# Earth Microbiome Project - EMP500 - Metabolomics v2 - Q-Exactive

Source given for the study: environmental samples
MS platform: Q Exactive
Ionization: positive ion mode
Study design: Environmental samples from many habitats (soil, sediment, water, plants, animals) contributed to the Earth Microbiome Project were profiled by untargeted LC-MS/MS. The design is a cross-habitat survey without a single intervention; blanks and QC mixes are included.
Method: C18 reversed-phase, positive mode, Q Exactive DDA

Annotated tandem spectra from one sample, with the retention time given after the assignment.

Spectrum(title="F1", prec_mz=586.3463, charge="1+", mz_values=np.array([104.1068,527.2743,86.0963,146.9817,412.3780,310.7837,371.7734,101.9189]), intensity_values=np.array([100,27,12,9,5,5,4,4]), annotation=["C5H14NO+","C25H45NaO8P+ (C3H9N lost)","C5H12N+","C2H5NaO4P+","C25H50NO3+ (C3H4NaO5P lost)","","",""])
ID: C28H54NNaO8P+; most likely C28H54NO8P as [M+Na]+. No structure assigned. Class: Glycerophospholipids. Confidence 0.98. Observed at 5.9 min.

Spectrum(title="F2", prec_mz=367.2235, charge="1+", mz_values=np.array([69.0701,83.0855,95.0854,367.2233,97.1010,81.0699,55.0547,57.0702,109.1010,67.0544,123.1164,135.1164,121.1009,107.0853]), intensity_values=np.array([100,91,85,76,76,73,47,46,39,37,20,19,19,18]), annotation=["C5H9+","C6H11+","C7H11+","C22H32NaO3+ precursor","C7H13+","C6H9+","C4H7+","C4H9+","C8H13+","C5H7+","C9H15+","C10H15+","C9H13+","C8H11+"])
ID: Level 4: C22H32O3 | [M+Na]+. Observed at 6.8 min.

Spectrum(title="F3", prec_mz=506.3227, charge="1+", mz_values=np.array([365.3044,95.0853,81.0699,69.0701,109.1009,129.0544,83.0855,67.0545,121.1010,93.0698,135.1163,273.2568,97.1009,97.0647]), intensity_values=np.array([100,28,25,19,16,16,14,14,13,11,9,9,9,9]), annotation=["C23H41O3+ (C2H8NO4P lost)","C7H11+","C6H9+","C5H9+","C8H13+","C6H9O3+","C6H11+","C5H7+","C9H13+","C7H9+","C10H15+","C20H33+","C7H13+","C6H9O+"])
ID: lysophosphatidylethanolamine; LPE 20:2; C25H48NO7P; [M+H]+. Observed at 6.5 min.

Spectrum(title="F4", prec_mz=184.0726, charge="1+", mz_values=np.array([184.0730,86.0964,124.9996,60.0811,71.0732,169.9815,64.8931]), intensity_values=np.array([100,60,40,11,3,2,2]), annotation=["C5H15NO4P+ precursor","C5H12N+ (H3PO4 lost)","C2H6O4P+ (C3H9N lost)","C3H10N+ protonated trimethylamine","","",""])
ID: Best structure, with high confidence: Phosphocholine, C[N+](C)(C)CCOP(=O)([O-])O (C5H15NO4P, [M]+). Confidence 0.96. Observed at 5.8 min.
Candidates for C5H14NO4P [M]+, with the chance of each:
  96% Phosphocholine, C[N+](C)(C)CCOP(=O)([O-])O
  4% not listed

Spectrum(title="F5", prec_mz=104.1068, charge="1+", mz_values=np.array([104.1068,60.0811,62.9294,58.0654,97.0075]), intensity_values=np.array([100,19,11,3,1]), annotation=["C5H14NO+ precursor","C3H10N+ (C2H4O lost)","","C3H8N+ (C2H6O lost)",""])
ID: The ion is C5H14NO+. Class: Organonitrogen compounds. May be an in-source fragment. Confidence 1.00. Observed at 7.4 min.

Spectrum(title="F6", prec_mz=574.3856, charge="1+", mz_values=np.array([184.0730,104.1068,86.0963,124.9995,60.0811,574.3869,556.3746]), intensity_values=np.array([100,83,20,7,6,6,2]), annotation=["C5H15NO4P+","C5H14NO+","C5H12N+","C2H6O4P+","C3H10N+","C30H57NO7P+ precursor",""])
ID: Fragments are those of a lysophosphatidylcholine. Mass fits LPC 22:3, C30H56NO7P, as [M+H]+. Observed at 6.9 min.

Spectrum(title="F7", prec_mz=367.2378, charge="1+", mz_values=np.array([282.1848,126.0911,98.0601,145.1009,367.2398,84.0444,119.0852,150.0911,138.0913,230.1530,183.1163,124.0761,143.0855,171.1159]), intensity_values=np.array([100,54,48,21,19,18,17,16,13,11,9,7,7,6]), annotation=["C19H24NO+ (C4H7NO lost)","C7H12NO+","C5H8NO+","C11H13+","C23H31N2O2+ precursor","C4H6NO+","C9H11+","C9H12NO+","C8H12NO+","C15H20NO+ (C8H11NO lost)","C14H15+ (C9H16N2O2 lost)","C7H10NO+","C11H11+","C13H15+ (C10H16N2O2 lost)"])
ID: Best ion formula, uncertain: C23H31N2O2+. Confidence 0.66. Observed at 5.2 min.

Spectrum(title="F8", prec_mz=534.3907, charge="1+", mz_values=np.array([104.1068,184.0734,86.0963,124.9996,534.3911,60.0812,526.8442,273.0049,447.3008,62.9260]), intensity_values=np.array([100,14,11,6,6,5,2,2,2,1]), annotation=["C5H14NO+","C5H15NO4P+","C5H12N+","C2H6O4P+","C28H57NO6P+ precursor","C3H10N+","","","",""])
ID: The ion is C28H57NO6P+. Confidence 0.99. Observed at 6.8 min.

Spectrum(title="F9", prec_mz=486.2944, charge="1+", mz_values=np.array([443.2526,176.9921,486.2936,425.2417,120.9658,195.0024,145.9979,363.2866]), intensity_values=np.array([100,47,14,11,10,8,8,3]), annotation=["C21H41NaO6P+ (C2H5N lost)","C3H7NaO5P+","C23H46NNaO6P+ precursor","C21H39NaO5P+ (C2H7NO lost)","","C3H9NaO6P+","C2H6NNaO3P+",""])
ID: Lipid LPE O-18:2 (C23H46NO6P, [M+Na]+); chains and positions are not fixed. Confidence 0.90. Observed at 6.5 min.

Spectrum(title="F10", prec_mz=564.3645, charge="1+", mz_values=np.array([184.0730,104.1067,86.0964,146.9813,505.2334,124.9997,546.3547,381.2395,106.9628,118.0549,67.0545]), intensity_values=np.array([100,68,40,39,13,8,7,6,5,5,4]), annotation=["C5H15NO4P+","C5H14NO+","C5H12N+","","","C2H6O4P+","C28H53NO7P+ (H2O lost)","C18H38O6P+ (C10H17NO2 lost)","","","C5H7+"])
ID: Lipid PC 20:1 (C28H54NO8P, [M+H]+); chains and positions are not fixed. Confidence 0.94. Observed at 5.7 min.

Spectrum(title="F11", prec_mz=368.3156, charge="1+", mz_values=np.array([86.0964,132.1017,300.1992,95.0853,81.0700,368.3173,69.0700,57.0701,90.9763,70.9114,256.7732,67.0546,102.0092,70.9614]), intensity_values=np.array([100,67,16,5,4,4,3,2,2,2,2,2,2,2]), annotation=["C5H12N+","C6H14NO2+","","C7H11+","","C22H42NO3+ precursor","","","","","","","",""])
ID: Lipid FA 16:1 amide of leucine (C22H41NO3, [M+H]+); chains and positions are not fixed. Confidence 0.93. Observed at 7.7 min.

Spectrum(title="F12", prec_mz=434.2930, charge="1+", mz_values=np.array([110.0269,92.0164,398.2717,95.0853,434.2954,67.0546,380.2636,81.0698,425.6841,140.9650,88.0423]), intensity_values=np.array([100,32,26,13,9,9,8,8,7,6,6]), annotation=["C2H8NO2S+","C2H6NOS+","C22H40NO3S+ (2 H2O lost)","C7H11+","C22H44NO5S+ precursor","C5H7+","","C6H9+","","",""])
ID: The ion is C22H44NO5S+. Confidence 0.97. Observed at 5.1 min.

Spectrum(title="F13", prec_mz=388.3052, charge="1+", mz_values=np.array([132.0653,86.0600,388.3054,102.0549,88.0755,370.2927,90.0549,58.0655,342.2999,324.2898,74.0601,322.2754,104.0702,95.0853]), intensity_values=np.array([100,69,52,18,14,14,13,11,10,10,7,6,6,6]), annotation=["C5H10NO3+","C4H8NO+","C21H42NO5+ precursor","C4H8NO2+","C4H10NO+","","C3H8NO2+","C3H8N+","C20H40NO3+ (CH2O2 lost)","C20H38NO2+ (CH2O2 + H2O lost)","C3H8NO+","","C4H10NO2+","C7H11+"])
ID: C21H42NO5+; most likely C21H41NO5 as [M+H]+. No structure assigned. Confidence 0.84. Observed at 5.6 min.

Spectrum(title="F14", prec_mz=510.3187, charge="1+", mz_values=np.array([338.3040,104.1069,155.0102,292.2991,88.0391,167.9796,98.9844,469.5450,216.9254,184.0729,356.1434,278.0325,265.0335,228.1637]), intensity_values=np.array([100,64,47,29,24,15,15,15,15,15,15,14,14,13]), annotation=["C21H40NO2+ (C3H9O6P lost)","C5H14NO+","C3H8O5P+","C20H38N+","C3H6NO2+","","H4O4P+","","","C5H15NO4P+","","","",""])
ID: C24H49NO8P+; most likely C24H48NO8P as [M+H]+. No structure assigned. Class: Glycerophospholipids. Confidence 0.92. Observed at 7.3 min.
Candidates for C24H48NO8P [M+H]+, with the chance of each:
  53% CCCCCCCCC=CCCCCCCCCNC(COP(=O)(O)OCC(O)CO)C(=O)O
  47% not listed

Spectrum(title="F15", prec_mz=466.2923, charge="1+", mz_values=np.array([184.0730,104.1068,86.0965,466.2927,124.9998,60.0811,283.2288,85.0283,93.0697,81.0699,264.0287,67.0543,342.0051,167.1673]), intensity_values=np.array([100,84,20,12,7,4,4,4,4,3,3,3,3,3]), annotation=["C5H15NO4P+","C5H14NO+","C5H12N+","C22H45NO7P+ precursor","C2H6O4P+","C3H10N+","","","","","","","",""])
ID: LPC 14:1, C22H44NO7P, [M+H]+; lysophosphatidylcholine by its class-specific fragments. Observed at 5.3 min.

Spectrum(title="F16", prec_mz=522.3904, charge="1+", mz_values=np.array([104.1067,184.0733,86.0965,522.3937,267.2065,469.1285,69.9018]), intensity_values=np.array([100,31,15,8,5,5,4]), annotation=["C5H14NO+","C5H15NO4P+","C5H12N+","C27H57NO6P+ precursor","","",""])
ID: Lipid LPC O-19:1 (C27H56NO6P, [M+H]+); chains and positions are not fixed. Confidence 0.94. Observed at 6.9 min.

Spectrum(title="F17", prec_mz=572.3674, charge="1+", mz_values=np.array([104.1068,513.2945,146.9816,86.0964,367.3191,572.3655,83.0856,81.0700,69.0701,95.0851,71.0856,109.1012,307.3265,121.1002]), intensity_values=np.array([100,33,29,22,7,6,4,2,2,2,1,1,1,1]), annotation=["C5H14NO+","C25H47NaO7P+ (C3H9N lost)","C2H5NaO4P+","C5H12N+","C23H43O3+","C28H56NNaO7P+ precursor","","","","","","","",""])
ID: C28H56NNaO7P+; most likely C28H56NO7P as [M+Na]+. No structure assigned. Class: Glycerophospholipids. Confidence 0.99. Observed at 7.1 min.

Spectrum(title="F18", prec_mz=572.3700, charge="1+", mz_values=np.array([184.0730,104.1069,86.0963,124.9997,445.2707,207.9980,60.0811,504.3410,120.9656,340.0596,157.9592,283.9868,70.8911,54.9097]), intensity_values=np.array([100,17,13,6,5,3,3,2,2,2,2,2,2,1]), annotation=["C5H15NO4P+","C5H14NO+","C5H12N+","C2H6O4P+","C23H42O6P+ (C7H13NO lost)","","","","","","","","",""])
ID: Level 3: LPC 22:4 | C30H54NO7P | [M+H]+. Observed at 6.5 min.

Spectrum(title="F19", prec_mz=534.3538, charge="1+", mz_values=np.array([393.3355,95.0854,81.0700,69.0702,83.0856,67.0545,109.1011,97.1010,55.0547,121.1014,107.0853,135.1169,57.0339,112.0506]), intensity_values=np.array([100,21,16,11,11,10,10,10,9,7,7,6,4,4]), annotation=["C25H45O3+ (C2H8NO4P lost)","C7H11+","C6H9+","C5H9+","C6H11+","C5H7+","C8H13+","C7H13+","C4H7+","C9H13+","C8H11+","C10H15+","C3H5O+",""])
ID: LPE 22:2, C27H52NO7P, [M+H]+; lysophosphatidylethanolamine by its class-specific fragments. Observed at 7.1 min.

Spectrum(title="F20", prec_mz=490.3279, charge="1+", mz_values=np.array([336.3256,318.3150,472.3185,490.3267,81.0698,95.0855,67.0545,70.0654,98.9838,416.2909,93.0702,83.0856,155.0098,121.1010]), intensity_values=np.array([100,94,36,32,30,22,15,14,12,12,11,11,10,10]), annotation=["C22H42NO+ (C3H7O5P lost)","C22H40N+ (C3H9O6P lost)","C25H47NO5P+ (H2O lost)","C25H49NO6P+ precursor","C6H9+","C7H11+","C5H7+","C4H8N+","H4O4P+","C22H43NO4P+ (C3H6O2 lost)","C7H9+","C6H11+","C3H8O5P+","C9H13+"])
ID: C25H49NO6P+; most likely C25H48NO6P as [M+H]+. No structure assigned. Class: Glycerophospholipids. Confidence 0.90. Observed at 6.7 min.
Candidates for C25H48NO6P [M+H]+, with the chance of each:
  6% CCCCCC=CCC=CCC=CCCCCCCCNCCOP(=O)(O)OCC(O)CO (in silico)
  94% not listed

Spectrum(title="F21", prec_mz=492.3428, charge="1+", mz_values=np.array([320.3309,338.3414,492.3441,474.3330,84.0807,95.0855,155.0102,81.0701,69.0702,418.3074,70.0653,98.9842,83.0857,109.1012]), intensity_values=np.array([100,56,25,22,10,9,8,8,8,7,7,6,6,5]), annotation=["C22H42N+ (C3H9O6P lost)","C22H44NO+ (C3H7O5P lost)","C25H51NO6P+ precursor","C25H49NO5P+ (H2O lost)","C5H10N+","C7H11+","C3H8O5P+","C6H9+","C5H9+","C22H45NO4P+ (C3H6O2 lost)","C4H8N+","H4O4P+","C6H11+","C8H13+"])
ID: Lipid LPE O-20:2 (C25H50NO6P, [M+H]+); chains and positions are not fixed. Confidence 0.93. Observed at 7.1 min.

Spectrum(title="F22", prec_mz=570.3530, charge="1+", mz_values=np.array([146.9815,86.0964,511.2789,365.3057,570.3500,81.0699,95.0855,69.0701,83.0857,109.1012,104.1073,97.1010,55.0547,538.2328]), intensity_values=np.array([100,38,36,31,15,13,11,8,7,6,6,6,4,4]), annotation=["C2H5NaO4P+","C5H12N+","C25H45NaO7P+ (C3H9N lost)","","C28H54NNaO7P+ precursor","C6H9+","C7H11+","C5H9+","C6H11+","C8H13+","C5H14NO+","C7H13+","C4H7+",""])
ID: C28H54NNaO7P+; most likely C28H54NO7P as [M+Na]+. No structure assigned. Class: Glycerophospholipids. Confidence 0.93. Observed at 6.5 min.
